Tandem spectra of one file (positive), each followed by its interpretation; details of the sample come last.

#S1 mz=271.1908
69.0709  227 [C5H9+]
83.0864  203 [C6H11+]
95.0863  273 [C7H11+]
97.0655  157 [C6H9O+]
107.0862  215 [C8H11+]
109.1019  833 [C8H13+]
111.0810  150 [C7H11O+]
115.0760  212 [C6H11O2+]
119.0861  202 [C9H11+]
121.1018  165 [C9H13+]
123.0812  170 [C8H11O+]
149.1330  1000 [C11H17+]
189.1645  306 [C14H21+ (CH6O4 lost)]
217.1594  210 [C15H21O+ (3 H2O lost)]
Annotation: Ion C15H27O4+, likely [M+H]+ of C15H26O4; structure open. (p = 0.91). Observed at 942 s.

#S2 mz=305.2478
69.0708  61 [C5H9+]
81.0708  106 [C6H9+]
95.0499  222 [C6H7O+]
95.0863  80 [C7H11+]
109.0655  1000 [C7H9O+]
109.1019  86 [C8H13+]
111.1175  69 [C8H15+]
151.0759  203 [C9H11O2+]
189.0913  58
205.0802  62
233.0748  94
259.0889  68
261.1066  189
305.2479  94 [precursor]
Annotation: Ion formula C20H33O2+; adduct and structure open. (p = 0.99). Observed at 942 s.

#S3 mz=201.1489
57.0345  234 [C3H5O+]
57.0709  1000 [C4H9+]
67.0552  105 [C5H7+]
69.0708  26
81.0707  29
83.0863  22
89.0605  178
95.0863  25
101.0605  24
103.0761  72 [C5H11O2+ (C6H10O lost)]
109.1018  213 [C8H13+ (C3H8O3 lost)]
127.1123  520 [C8H15O+ (C3H6O2 lost)]
145.1228  255 [C8H17O2+ (C3H4O lost)]
201.1492  678 [precursor]
Annotation: Ion formula C11H21O3+; adduct and structure open. (p = 1.00). Observed at 943 s.

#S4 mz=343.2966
81.0707  76 [C6H9+]
83.0864  43 [C6H11+]
95.0863  102 [C7H11+]
109.1018  81 [C8H13+]
121.1017  58 [C9H13+]
123.1174  47 [C9H15+]
135.1173  49 [C10H15+]
147.1173  53 [C11H15+]
149.1331  49 [C11H17+]
240.2327  1000 [C15H30NO+]
261.1859  201
279.1963  66
289.1813  74
307.1917  49
Annotation: Ion formula C19H39N2O3+; adduct and structure open. (p = 1.00). Observed at 943 s.

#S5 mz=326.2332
69.0708  86 [C5H9+]
81.0707  133 [C6H9+]
86.0972  1000 [C5H12N+]
93.0706  168 [C7H9+]
95.0863  123 [C7H11+]
107.0863  113 [C8H11+]
132.1024  763 [C6H14NO2+]
133.1016  139 [C10H13+]
135.1174  285 [C10H15+]
149.1330  237 [C11H17+]
153.1279  85 [C10H17O+]
159.1173  79
177.1281  167 [C12H17O+]
262.2173  121 [C17H28NO+ (CH2O2 + H2O lost)]
Annotation: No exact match. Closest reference: JA-L-Ile, CCC=CCC1C(=O)CCC1CC(=O)NC(C(=O)O)C(C)CC ([M+H]+ 324.2169), shifted by +2.0157 (+H2). 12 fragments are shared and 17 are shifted. That gives C18H31NO4 ([M+H]+). The link is tentative. Observed at 944 s.

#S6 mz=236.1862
57.0345  30
57.0709  617 [C4H9+]
67.0552  50 [C5H7+]
83.0863  23
89.0605  23
95.0864  21
109.1019  171 [C8H13+]
121.1019  21
127.1123  1000 [C8H15O+]
145.1230  99 [C8H17O2+ (C3H9NO2 lost)]
159.1172  22
179.1077  32
195.1755  23
201.1493  826 [C11H21O3+ (H2O + NH3 lost)]
Annotation: Ion formula C11H26NO4+; adduct and structure open. (p = 1.00). Observed at 945 s.

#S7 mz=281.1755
81.0707  381 [C6H9+]
95.0863  542 [C7H11+]
109.1018  455 [C8H13+]
119.0862  344 [C9H11+]
121.1018  401 [C9H13+]
123.0810  454 [C8H11O+]
133.1017  342 [C10H13+]
147.0809  934 [C10H11O+]
149.0966  350 [C10H13O+]
165.0915  1000 [C10H13O2+]
235.1698  336 [C15H23O2+ (CH2O2 lost)]
253.1806  349 [C15H25O3+ (CO lost)]
263.1652  696 [C16H23O3+ (H2O lost)]
281.1750  393 [precursor]
Annotation: Ion formula C16H25O4+; adduct and structure open. (p = 1.00). Observed at 946 s.

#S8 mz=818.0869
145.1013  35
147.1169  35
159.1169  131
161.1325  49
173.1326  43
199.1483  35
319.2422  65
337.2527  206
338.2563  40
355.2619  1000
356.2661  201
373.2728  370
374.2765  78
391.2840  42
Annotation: No annotation. Observed at 946 s.

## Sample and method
Organism or sample type: Mus musculus
Mass spectrometer: Q-Exactive
Study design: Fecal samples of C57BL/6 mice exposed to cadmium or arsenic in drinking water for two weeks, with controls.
Sample: medium: drinking water; time: 2 weeks exposure; strain: C57BL/6; method: nanoLC Q-Exactive positive DDA; material: feces
Project: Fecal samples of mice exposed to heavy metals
